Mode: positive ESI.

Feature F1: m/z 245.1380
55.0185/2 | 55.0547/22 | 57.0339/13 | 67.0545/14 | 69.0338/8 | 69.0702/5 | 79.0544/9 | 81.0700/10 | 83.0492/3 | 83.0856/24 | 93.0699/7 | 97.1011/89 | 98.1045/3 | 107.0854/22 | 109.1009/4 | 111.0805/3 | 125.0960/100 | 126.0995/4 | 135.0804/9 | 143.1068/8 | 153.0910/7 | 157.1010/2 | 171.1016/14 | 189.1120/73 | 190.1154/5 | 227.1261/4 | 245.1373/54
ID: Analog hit: Diethyl 2-methyl-3-oxosuccinate | CCOC(=O)C(=O)C(C)C(=O)OCC | [M+H]+ | delta +42.0470 | +C3H6. So [M+H]+ of C12H20O5. Treat the relationship as a lead only. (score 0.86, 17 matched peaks). tR 275 s.
Peak formulas, by exact mass: 245.1373 = C12H21O5+ precursor; 189.1120 = C9H17O4+; 171.1016 = C9H15O3+; 153.0910 = C9H13O2+; 135.0804 = C9H11O+; 125.0960 = C8H13O+; 111.0805 = C7H11O+; 109.1009 = C8H13+; 107.0854 = C8H11+; 97.1011 = C7H13+; 93.0699 = C7H9+; 83.0856 = C6H11+; 81.0700 = C6H9+; 79.0544 = C6H7+; 69.0702 = C5H9+; 69.0338 = C4H5O+; 67.0545 = C5H7+; 57.0339 = C3H5O+; 55.0547 = C4H7+

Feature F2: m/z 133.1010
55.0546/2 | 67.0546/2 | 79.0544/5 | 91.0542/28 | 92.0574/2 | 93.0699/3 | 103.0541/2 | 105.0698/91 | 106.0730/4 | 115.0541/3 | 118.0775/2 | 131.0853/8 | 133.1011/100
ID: The ion is C10H13+. tR 275 s.
Peak formulas, by exact mass: 133.1011 = C10H13+ precursor; 105.0698 = C8H9+; 91.0542 = C7H7+; 79.0544 = C6H7+

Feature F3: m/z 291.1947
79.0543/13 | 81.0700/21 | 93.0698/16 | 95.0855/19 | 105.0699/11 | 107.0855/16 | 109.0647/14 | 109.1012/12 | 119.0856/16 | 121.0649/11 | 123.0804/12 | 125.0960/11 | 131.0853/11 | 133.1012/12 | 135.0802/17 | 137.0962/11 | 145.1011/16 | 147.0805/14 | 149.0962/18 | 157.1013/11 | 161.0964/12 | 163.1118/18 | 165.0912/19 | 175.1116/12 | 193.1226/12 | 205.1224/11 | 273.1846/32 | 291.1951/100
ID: The ion is C18H27O3+. tR 275 s.
Peak formulas, by exact mass: 291.1951 = C18H27O3+ precursor; 273.1846 = C18H25O2+; 205.1224 = C13H17O2+; 193.1226 = C12H17O2+; 175.1116 = C12H15O+; 165.0912 = C10H13O2+; 163.1118 = C11H15O+; 161.0964 = C11H13O+; 157.1013 = C12H13+; 149.0962 = C10H13O+; 147.0805 = C10H11O+; 145.1011 = C11H13+; 137.0962 = C9H13O+; 135.0802 = C9H11O+; 133.1012 = C10H13+; 131.0853 = C10H11+; 125.0960 = C8H13O+; 123.0804 = C8H11O+; 121.0649 = C8H9O+; 119.0856 = C9H11+; 109.1012 = C8H13+; 109.0647 = C7H9O+; 107.0855 = C8H11+; 105.0699 = C8H9+; 95.0855 = C7H11+; 93.0698 = C7H9+; 81.0700 = C6H9+; 79.0543 = C6H7+

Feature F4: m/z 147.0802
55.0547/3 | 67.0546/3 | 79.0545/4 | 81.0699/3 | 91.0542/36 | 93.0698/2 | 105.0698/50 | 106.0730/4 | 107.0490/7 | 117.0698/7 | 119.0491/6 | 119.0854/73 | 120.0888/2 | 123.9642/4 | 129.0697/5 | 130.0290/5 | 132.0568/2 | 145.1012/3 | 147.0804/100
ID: The ion is C10H11O+. Likely class: Benzene and substituted derivatives. tR 278 s.
Peak formulas, by exact mass: 147.0804 = C10H11O+ precursor; 129.0697 = C10H9+; 119.0854 = C9H11+; 119.0491 = C8H7O+; 117.0698 = C9H9+; 107.0490 = C7H7O+; 105.0698 = C8H9+; 91.0542 = C7H7+; 79.0545 = C6H7+

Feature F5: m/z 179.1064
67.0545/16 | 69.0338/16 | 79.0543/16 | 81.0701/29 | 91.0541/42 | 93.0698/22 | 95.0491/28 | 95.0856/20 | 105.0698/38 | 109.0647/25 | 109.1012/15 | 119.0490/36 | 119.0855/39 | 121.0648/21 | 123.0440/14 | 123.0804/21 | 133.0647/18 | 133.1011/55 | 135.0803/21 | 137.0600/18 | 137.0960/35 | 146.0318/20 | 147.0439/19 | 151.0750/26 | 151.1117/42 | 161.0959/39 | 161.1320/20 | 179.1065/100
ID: The ion is C11H15O2+. tR 282 s.
Peak formulas, by exact mass: 179.1065 = C11H15O2+ precursor; 161.0959 = C11H13O+; 151.1117 = C10H15O+; 151.0750 = C9H11O2+; 137.0960 = C9H13O+; 137.0600 = C8H9O2+; 135.0803 = C9H11O+; 133.1011 = C10H13+; 133.0647 = C9H9O+; 123.0804 = C8H11O+; 123.0440 = C7H7O2+; 121.0648 = C8H9O+; 119.0855 = C9H11+; 119.0490 = C8H7O+; 109.1012 = C8H13+; 109.0647 = C7H9O+; 105.0698 = C8H9+; 95.0856 = C7H11+; 95.0491 = C6H7O+; 93.0698 = C7H9+; 91.0541 = C7H7+; 81.0701 = C6H9+; 79.0543 = C6H7+; 69.0338 = C4H5O+; 67.0545 = C5H7+

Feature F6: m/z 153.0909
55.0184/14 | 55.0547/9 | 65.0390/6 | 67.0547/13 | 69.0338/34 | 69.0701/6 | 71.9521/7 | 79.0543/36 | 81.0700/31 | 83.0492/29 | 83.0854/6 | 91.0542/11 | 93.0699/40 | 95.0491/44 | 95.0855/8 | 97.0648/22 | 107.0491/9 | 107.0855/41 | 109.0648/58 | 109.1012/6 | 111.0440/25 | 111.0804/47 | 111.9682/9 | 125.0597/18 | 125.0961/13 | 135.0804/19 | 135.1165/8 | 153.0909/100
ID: The ion is C9H13O2+. tR 283 s.
Peak formulas, by exact mass: 153.0909 = C9H13O2+ precursor; 135.0804 = C9H11O+; 125.0961 = C8H13O+; 125.0597 = C7H9O2+; 111.0804 = C7H11O+; 111.0440 = C6H7O2+; 109.1012 = C8H13+; 109.0648 = C7H9O+; 107.0855 = C8H11+; 107.0491 = C7H7O+; 97.0648 = C6H9O+; 95.0855 = C7H11+; 95.0491 = C6H7O+; 93.0699 = C7H9+; 91.0542 = C7H7+; 83.0854 = C6H11+; 83.0492 = C5H7O+; 81.0700 = C6H9+; 79.0543 = C6H7+; 69.0701 = C5H9+; 69.0338 = C4H5O+; 67.0547 = C5H7+; 65.0390 = C5H5+; 55.0547 = C4H7+; 55.0184 = C3H3O+

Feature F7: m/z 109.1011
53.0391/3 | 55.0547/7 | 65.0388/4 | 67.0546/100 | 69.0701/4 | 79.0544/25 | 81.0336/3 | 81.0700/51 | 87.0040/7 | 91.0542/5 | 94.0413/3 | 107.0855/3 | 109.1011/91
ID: The ion is C8H13+. tR 287 s.
Peak formulas, by exact mass: 109.1011 = C8H13+ precursor; 81.0700 = C6H9+; 79.0544 = C6H7+; 67.0546 = C5H7+; 55.0547 = C4H7+

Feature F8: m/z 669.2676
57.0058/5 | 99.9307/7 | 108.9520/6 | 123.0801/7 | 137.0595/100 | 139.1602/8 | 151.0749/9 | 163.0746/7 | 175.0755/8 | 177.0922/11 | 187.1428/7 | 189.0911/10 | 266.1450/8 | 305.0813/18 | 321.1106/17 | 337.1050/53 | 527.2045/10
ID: Unassigned. tR 291 s.

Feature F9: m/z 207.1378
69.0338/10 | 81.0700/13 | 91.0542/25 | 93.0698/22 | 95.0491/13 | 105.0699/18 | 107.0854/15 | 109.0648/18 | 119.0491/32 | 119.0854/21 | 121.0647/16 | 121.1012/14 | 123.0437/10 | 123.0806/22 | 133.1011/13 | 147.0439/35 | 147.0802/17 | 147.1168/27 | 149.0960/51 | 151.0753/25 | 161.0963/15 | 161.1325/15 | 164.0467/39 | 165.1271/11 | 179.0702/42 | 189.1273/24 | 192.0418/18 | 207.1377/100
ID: The ion is C13H19O2+. tR 292 s.
Peak formulas, by exact mass: 207.1377 = C13H19O2+ precursor; 189.1273 = C13H17O+; 165.1271 = C11H17O+; 161.1325 = C12H17+; 161.0963 = C11H13O+; 151.0753 = C9H11O2+; 149.0960 = C10H13O+; 147.1168 = C11H15+; 147.0802 = C10H11O+; 133.1011 = C10H13+; 123.0806 = C8H11O+; 123.0437 = C7H7O2+; 121.1012 = C9H13+; 121.0647 = C8H9O+; 119.0854 = C9H11+; 119.0491 = C8H7O+; 109.0648 = C7H9O+; 107.0854 = C8H11+; 105.0699 = C8H9+; 95.0491 = C6H7O+; 93.0698 = C7H9+; 91.0542 = C7H7+; 81.0700 = C6H9+; 69.0338 = C4H5O+

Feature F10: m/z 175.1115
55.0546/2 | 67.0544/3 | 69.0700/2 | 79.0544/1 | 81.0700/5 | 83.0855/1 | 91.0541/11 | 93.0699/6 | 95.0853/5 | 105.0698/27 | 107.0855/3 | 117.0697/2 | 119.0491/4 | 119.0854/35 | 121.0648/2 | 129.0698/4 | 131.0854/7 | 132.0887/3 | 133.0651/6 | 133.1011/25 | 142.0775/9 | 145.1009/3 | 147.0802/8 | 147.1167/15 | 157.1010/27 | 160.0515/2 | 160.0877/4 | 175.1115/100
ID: The ion is C12H15O+. tR 293 s.
Peak formulas, by exact mass: 175.1115 = C12H15O+ precursor; 160.0877 = C11H12O+•; 157.1010 = C12H13+; 147.1167 = C11H15+; 147.0802 = C10H11O+; 145.1009 = C11H13+; 142.0775 = C11H10+•; 133.1011 = C10H13+; 133.0651 = C9H9O+; 131.0854 = C10H11+; 129.0698 = C10H9+; 121.0648 = C8H9O+; 119.0854 = C9H11+; 119.0491 = C8H7O+; 117.0697 = C9H9+; 107.0855 = C8H11+; 105.0698 = C8H9+; 95.0853 = C7H11+; 93.0699 = C7H9+; 91.0541 = C7H7+; 83.0855 = C6H11+; 81.0700 = C6H9+; 69.0700 = C5H9+; 67.0544 = C5H7+; 55.0546 = C4H7+

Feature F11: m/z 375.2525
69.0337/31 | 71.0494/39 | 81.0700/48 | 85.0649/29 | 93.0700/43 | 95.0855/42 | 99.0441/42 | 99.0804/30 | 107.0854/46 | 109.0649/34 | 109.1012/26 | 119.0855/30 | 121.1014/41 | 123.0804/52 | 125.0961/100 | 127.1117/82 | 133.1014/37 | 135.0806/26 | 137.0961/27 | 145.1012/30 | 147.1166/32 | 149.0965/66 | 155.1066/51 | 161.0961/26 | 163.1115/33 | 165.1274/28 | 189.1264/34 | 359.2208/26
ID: Tentative composition C23H35O4+. tR 296 s.
Peak formulas, by exact mass: 359.2208 = C22H31O4+; 189.1264 = C13H17O+; 165.1274 = C11H17O+; 163.1115 = C11H15O+; 161.0961 = C11H13O+; 155.1066 = C9H15O2+; 149.0965 = C10H13O+; 147.1166 = C11H15+; 145.1012 = C11H13+; 137.0961 = C9H13O+; 135.0806 = C9H11O+; 133.1014 = C10H13+; 127.1117 = C8H15O+; 125.0961 = C8H13O+; 123.0804 = C8H11O+; 121.1014 = C9H13+; 119.0855 = C9H11+; 109.1012 = C8H13+; 109.0649 = C7H9O+; 107.0854 = C8H11+; 99.0804 = C6H11O+; 99.0441 = C5H7O2+; 95.0855 = C7H11+; 93.0700 = C7H9+; 85.0649 = C5H9O+; 81.0700 = C6H9+; 71.0494 = C4H7O+; 69.0337 = C4H5O+

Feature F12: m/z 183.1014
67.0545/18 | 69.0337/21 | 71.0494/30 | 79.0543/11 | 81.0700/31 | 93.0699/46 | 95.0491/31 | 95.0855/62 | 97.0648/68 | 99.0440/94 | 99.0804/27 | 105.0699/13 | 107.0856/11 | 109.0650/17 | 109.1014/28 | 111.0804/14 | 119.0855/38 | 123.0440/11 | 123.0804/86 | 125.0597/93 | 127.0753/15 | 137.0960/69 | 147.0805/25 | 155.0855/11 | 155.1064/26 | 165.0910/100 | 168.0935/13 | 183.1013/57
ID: The ion is C10H15O3+. tR 297 s.
Peak formulas, by exact mass: 183.1013 = C10H15O3+ precursor; 165.0910 = C10H13O2+; 155.1064 = C9H15O2+; 147.0805 = C10H11O+; 137.0960 = C9H13O+; 127.0753 = C7H11O2+; 125.0597 = C7H9O2+; 123.0804 = C8H11O+; 123.0440 = C7H7O2+; 119.0855 = C9H11+; 111.0804 = C7H11O+; 109.1014 = C8H13+; 109.0650 = C7H9O+; 107.0856 = C8H11+; 105.0699 = C8H9+; 99.0804 = C6H11O+; 99.0440 = C5H7O2+; 97.0648 = C6H9O+; 95.0855 = C7H11+; 95.0491 = C6H7O+; 93.0699 = C7H9+; 81.0700 = C6H9+; 79.0543 = C6H7+; 71.0494 = C4H7O+; 69.0337 = C4H5O+; 67.0545 = C5H7+

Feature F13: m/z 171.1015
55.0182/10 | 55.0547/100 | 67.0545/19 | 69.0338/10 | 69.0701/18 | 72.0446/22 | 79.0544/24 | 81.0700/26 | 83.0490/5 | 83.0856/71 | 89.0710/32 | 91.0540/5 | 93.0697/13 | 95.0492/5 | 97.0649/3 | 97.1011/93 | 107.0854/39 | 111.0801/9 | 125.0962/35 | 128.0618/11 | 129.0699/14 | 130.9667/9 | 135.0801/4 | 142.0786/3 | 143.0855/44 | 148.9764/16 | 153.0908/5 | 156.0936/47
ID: The ion is C9H15O3+. Likely class: Lactones. tR 298 s.
Peak formulas, by exact mass: 153.0908 = C9H13O2+; 125.0962 = C8H13O+; 111.0801 = C7H11O+; 107.0854 = C8H11+; 97.1011 = C7H13+; 95.0492 = C6H7O+; 93.0697 = C7H9+; 91.0540 = C7H7+; 83.0856 = C6H11+; 83.0490 = C5H7O+; 81.0700 = C6H9+; 79.0544 = C6H7+; 69.0701 = C5H9+; 69.0338 = C4H5O+; 67.0545 = C5H7+; 55.0547 = C4H7+; 55.0182 = C3H3O+

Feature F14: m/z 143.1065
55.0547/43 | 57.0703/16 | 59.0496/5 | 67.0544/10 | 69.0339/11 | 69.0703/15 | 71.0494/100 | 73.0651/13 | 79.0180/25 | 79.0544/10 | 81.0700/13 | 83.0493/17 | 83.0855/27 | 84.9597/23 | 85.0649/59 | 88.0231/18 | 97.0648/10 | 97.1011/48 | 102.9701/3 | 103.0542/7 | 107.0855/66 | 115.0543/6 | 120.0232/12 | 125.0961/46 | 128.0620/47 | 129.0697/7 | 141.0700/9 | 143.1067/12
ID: Likely formula C8H14O2 ([M+H]+, ion C8H15O2+). tR 301 s.
Peak formulas, by exact mass: 143.1067 = C8H15O2+ precursor; 125.0961 = C8H13O+; 107.0855 = C8H11+; 97.1011 = C7H13+; 97.0648 = C6H9O+; 85.0649 = C5H9O+; 83.0855 = C6H11+; 83.0493 = C5H7O+; 81.0700 = C6H9+; 79.0544 = C6H7+; 73.0651 = C4H9O+; 71.0494 = C4H7O+; 69.0703 = C5H9+; 69.0339 = C4H5O+; 67.0544 = C5H7+; 59.0496 = C3H7O+; 57.0703 = C4H9+; 55.0547 = C4H7+

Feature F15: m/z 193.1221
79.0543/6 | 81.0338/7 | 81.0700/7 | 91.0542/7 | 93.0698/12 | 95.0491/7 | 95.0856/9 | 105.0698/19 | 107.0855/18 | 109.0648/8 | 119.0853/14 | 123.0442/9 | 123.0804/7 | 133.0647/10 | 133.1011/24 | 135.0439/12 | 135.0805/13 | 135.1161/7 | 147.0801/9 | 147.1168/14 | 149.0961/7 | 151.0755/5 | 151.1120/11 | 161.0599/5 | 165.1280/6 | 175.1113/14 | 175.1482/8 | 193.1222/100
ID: The ion is C12H17O2+. tR 302 s.
Structure candidates for C12H18O3 [M+H-H2O]+, most likely first: Jasmonic acid, CCC=CCC1C(=O)CCC1CC(=O)O 0.15; other 0.85
Peak formulas, by exact mass: 193.1222 = C12H17O2+ precursor; 175.1113 = C12H15O+; 165.1280 = C11H17O+; 151.1120 = C10H15O+; 151.0755 = C9H11O2+; 149.0961 = C10H13O+; 147.1168 = C11H15+; 147.0801 = C10H11O+; 135.1161 = C10H15+; 135.0805 = C9H11O+; 135.0439 = C8H7O2+; 133.1011 = C10H13+; 133.0647 = C9H9O+; 123.0804 = C8H11O+; 123.0442 = C7H7O2+; 119.0853 = C9H11+; 109.0648 = C7H9O+; 107.0855 = C8H11+; 105.0698 = C8H9+; 95.0856 = C7H11+; 95.0491 = C6H7O+; 93.0698 = C7H9+; 91.0542 = C7H7+; 81.0700 = C6H9+; 81.0338 = C5H5O+; 79.0543 = C6H7+

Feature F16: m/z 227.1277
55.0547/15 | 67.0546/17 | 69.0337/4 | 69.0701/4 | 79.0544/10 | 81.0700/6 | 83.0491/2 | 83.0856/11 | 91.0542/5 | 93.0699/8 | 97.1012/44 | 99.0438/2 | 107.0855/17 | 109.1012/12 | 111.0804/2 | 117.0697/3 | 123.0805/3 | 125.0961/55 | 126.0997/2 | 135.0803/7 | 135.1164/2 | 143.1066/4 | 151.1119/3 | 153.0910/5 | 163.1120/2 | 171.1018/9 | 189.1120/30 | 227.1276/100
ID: The ion is C12H19O4+. tR 303 s.
Peak formulas, by exact mass: 227.1276 = C12H19O4+ precursor; 189.1120 = C9H17O4+; 171.1018 = C9H15O3+; 163.1120 = C11H15O+; 153.0910 = C9H13O2+; 151.1119 = C10H15O+; 143.1066 = C8H15O2+; 135.0803 = C9H11O+; 125.0961 = C8H13O+; 123.0805 = C8H11O+; 117.0697 = C9H9+; 111.0804 = C7H11O+; 109.1012 = C8H13+; 107.0855 = C8H11+; 97.1012 = C7H13+; 93.0699 = C7H9+; 91.0542 = C7H7+; 83.0856 = C6H11+; 81.0700 = C6H9+; 79.0544 = C6H7+; 69.0701 = C5H9+; 69.0337 = C4H5O+; 67.0546 = C5H7+; 55.0547 = C4H7+

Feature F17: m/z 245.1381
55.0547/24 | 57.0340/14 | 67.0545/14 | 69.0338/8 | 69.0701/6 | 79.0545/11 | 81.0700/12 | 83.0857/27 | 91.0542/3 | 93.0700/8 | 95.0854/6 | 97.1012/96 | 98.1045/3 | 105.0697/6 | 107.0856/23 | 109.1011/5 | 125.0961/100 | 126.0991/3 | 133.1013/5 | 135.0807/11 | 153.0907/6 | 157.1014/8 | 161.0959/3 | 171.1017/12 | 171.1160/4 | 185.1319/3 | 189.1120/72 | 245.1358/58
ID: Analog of Diethyl 2-methyl-3-oxosuccinate (CCOC(=O)C(=O)C(C)C(=O)OCC); mass difference +42.0470, +C3H6. Likely C12H20O5, observed as [M+H]+. The formula is firmer than the structure. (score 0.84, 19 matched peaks). tR 305 s.
Peak formulas, by exact mass: 245.1358 = C12H21O5+ precursor; 189.1120 = C9H17O4+; 171.1017 = C9H15O3+; 161.0959 = C11H13O+; 153.0907 = C9H13O2+; 135.0807 = C9H11O+; 125.0961 = C8H13O+; 109.1011 = C8H13+; 107.0856 = C8H11+; 97.1012 = C7H13+; 93.0700 = C7H9+; 83.0857 = C6H11+; 81.0700 = C6H9+; 79.0545 = C6H7+; 69.0701 = C5H9+; 69.0338 = C4H5O+; 67.0545 = C5H7+; 57.0340 = C3H5O+; 55.0547 = C4H7+

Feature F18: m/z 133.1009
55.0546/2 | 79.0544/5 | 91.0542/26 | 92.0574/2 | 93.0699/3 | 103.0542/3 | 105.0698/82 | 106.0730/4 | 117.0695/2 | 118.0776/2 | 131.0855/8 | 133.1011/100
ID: The ion is C10H13+. tR 307 s.
Peak formulas, by exact mass: 133.1011 = C10H13+ precursor; 105.0698 = C8H9+; 91.0542 = C7H7+; 79.0544 = C6H7+

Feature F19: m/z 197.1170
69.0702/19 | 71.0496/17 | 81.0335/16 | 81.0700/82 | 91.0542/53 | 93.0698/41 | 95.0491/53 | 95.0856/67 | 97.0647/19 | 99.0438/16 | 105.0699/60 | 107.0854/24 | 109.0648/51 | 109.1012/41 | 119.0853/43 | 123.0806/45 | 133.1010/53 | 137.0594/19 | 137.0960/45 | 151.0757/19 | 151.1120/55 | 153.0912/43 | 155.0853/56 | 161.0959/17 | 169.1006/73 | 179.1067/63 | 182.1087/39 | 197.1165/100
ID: The ion is C11H17O3+. tR 308 s.
Peak formulas, by exact mass: 197.1165 = C11H17O3+ precursor; 179.1067 = C11H15O2+; 161.0959 = C11H13O+; 153.0912 = C9H13O2+; 151.1120 = C10H15O+; 151.0757 = C9H11O2+; 137.0960 = C9H13O+; 137.0594 = C8H9O2+; 133.1010 = C10H13+; 123.0806 = C8H11O+; 119.0853 = C9H11+; 109.1012 = C8H13+; 109.0648 = C7H9O+; 107.0854 = C8H11+; 105.0699 = C8H9+; 99.0438 = C5H7O2+; 97.0647 = C6H9O+; 95.0856 = C7H11+; 95.0491 = C6H7O+; 93.0698 = C7H9+; 91.0542 = C7H7+; 81.0700 = C6H9+; 81.0335 = C5H5O+; 71.0496 = C4H7O+; 69.0702 = C5H9+

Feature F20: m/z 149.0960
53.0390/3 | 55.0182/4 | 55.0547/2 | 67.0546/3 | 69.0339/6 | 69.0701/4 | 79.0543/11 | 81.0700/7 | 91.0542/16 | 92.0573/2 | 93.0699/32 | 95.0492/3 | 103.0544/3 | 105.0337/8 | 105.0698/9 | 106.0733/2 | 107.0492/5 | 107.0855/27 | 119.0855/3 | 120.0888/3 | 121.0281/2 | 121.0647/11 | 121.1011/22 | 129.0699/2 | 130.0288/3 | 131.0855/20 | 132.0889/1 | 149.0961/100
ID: The ion is C10H13O+. May be an in-source fragment. tR 309 s.
Peak formulas, by exact mass: 149.0961 = C10H13O+ precursor; 131.0855 = C10H11+; 121.1011 = C9H13+; 121.0647 = C8H9O+; 119.0855 = C9H11+; 107.0855 = C8H11+; 107.0492 = C7H7O+; 105.0698 = C8H9+; 105.0337 = C7H5O+; 103.0544 = C8H7+; 95.0492 = C6H7O+; 93.0699 = C7H9+; 91.0542 = C7H7+; 81.0700 = C6H9+; 79.0543 = C6H7+; 69.0701 = C5H9+; 69.0339 = C4H5O+; 67.0546 = C5H7+; 55.0547 = C4H7+; 55.0182 = C3H3O+; 53.0390 = C4H5+

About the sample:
Species: Homo sapiens
Mass spectrometer: Q Exactive
Material: stool
Method: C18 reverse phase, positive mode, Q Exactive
Treatment: baseline (normal sleep)
Time: visit 2
Extract: ethanol-water (9:1)
Project: ONR Primary - Stool
Tags: metabolomics, GNPS, Humans, Sleep
Accession: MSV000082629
